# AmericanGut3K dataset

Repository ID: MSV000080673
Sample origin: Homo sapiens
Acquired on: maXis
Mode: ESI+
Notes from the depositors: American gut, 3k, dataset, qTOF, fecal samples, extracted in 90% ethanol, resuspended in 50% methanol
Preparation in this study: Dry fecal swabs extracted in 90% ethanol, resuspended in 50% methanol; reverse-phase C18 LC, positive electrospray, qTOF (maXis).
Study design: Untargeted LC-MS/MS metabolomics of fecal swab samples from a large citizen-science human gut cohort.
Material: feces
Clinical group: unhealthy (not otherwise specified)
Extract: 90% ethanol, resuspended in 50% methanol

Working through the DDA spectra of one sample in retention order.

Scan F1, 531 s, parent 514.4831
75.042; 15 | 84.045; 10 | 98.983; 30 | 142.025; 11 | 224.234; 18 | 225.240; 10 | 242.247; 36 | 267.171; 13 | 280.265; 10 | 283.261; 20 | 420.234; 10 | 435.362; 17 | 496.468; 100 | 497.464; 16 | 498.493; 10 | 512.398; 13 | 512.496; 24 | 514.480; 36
The ion is C31H64NO4+.
Annotated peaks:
- 84.045 C4H6NO+
- 242.247 C15H32NO+
- 283.261 C18H35O2+
- 496.468 C31H62NO3+ (loss of H2O)
- 514.480 C31H64NO4+ precursor

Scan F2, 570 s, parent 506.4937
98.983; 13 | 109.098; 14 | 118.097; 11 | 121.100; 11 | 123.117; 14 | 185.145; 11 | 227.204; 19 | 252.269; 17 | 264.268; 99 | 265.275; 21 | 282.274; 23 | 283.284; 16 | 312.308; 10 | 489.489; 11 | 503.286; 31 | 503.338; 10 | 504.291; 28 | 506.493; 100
Best ion formula, uncertain: C33H64NO2+. Class: Sphingolipids.
Annotated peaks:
- 121.100 C9H13+
- 123.117 C9H15+
- 252.269 C17H34N+
- 264.268 C18H34N+
- 506.493 C33H64NO2+ precursor

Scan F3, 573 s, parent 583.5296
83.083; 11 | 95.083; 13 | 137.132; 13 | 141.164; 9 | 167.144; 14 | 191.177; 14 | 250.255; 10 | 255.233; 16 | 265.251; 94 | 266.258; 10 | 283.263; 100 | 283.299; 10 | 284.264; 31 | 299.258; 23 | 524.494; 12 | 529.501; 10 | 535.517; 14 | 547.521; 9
The ion is C36H71O5+. Class: Fatty Acyls.
Annotated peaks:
- 137.132 C10H17+
- 141.164 C10H21+
- 265.251 C18H33O+
- 283.263 C18H35O2+
- 283.299 C19H39O+
- 299.258 C18H35O3+
Chance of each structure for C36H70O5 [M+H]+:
- 21% 12-(7-hydroxyoctadecanoyloxy)octadecanoic acid, CCCCCCCCCCCC(O)CCCCCC(=O)OC(CCCCCC)CCCCCCCCCCC(=O)O
- 11% 12-(12-hydroxyoctadecanoyloxy)octadecanoic acid, CCCCCCC(O)CCCCCCCCCCC(=O)OC(CCCCCC)CCCCCCCCCCC(=O)O
- 4% 4-(12-hydroxyoctadecanoyloxy)octadecanoic acid, CCCCCCCCCCCCCCC(CCC(=O)O)OC(=O)CCCCCCCCCCC(O)CCCCCC
- 64% other

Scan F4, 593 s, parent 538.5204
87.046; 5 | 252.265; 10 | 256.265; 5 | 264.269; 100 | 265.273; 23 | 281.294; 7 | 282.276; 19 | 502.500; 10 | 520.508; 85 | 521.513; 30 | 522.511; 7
Head-group and chain ions give ceramide: Cer 18:1;O2/16:0, C34H67NO3, [M+H]+. Double-bond positions are not determined.
Annotated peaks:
- 520.508 C34H66NO2+ (loss of H2O)
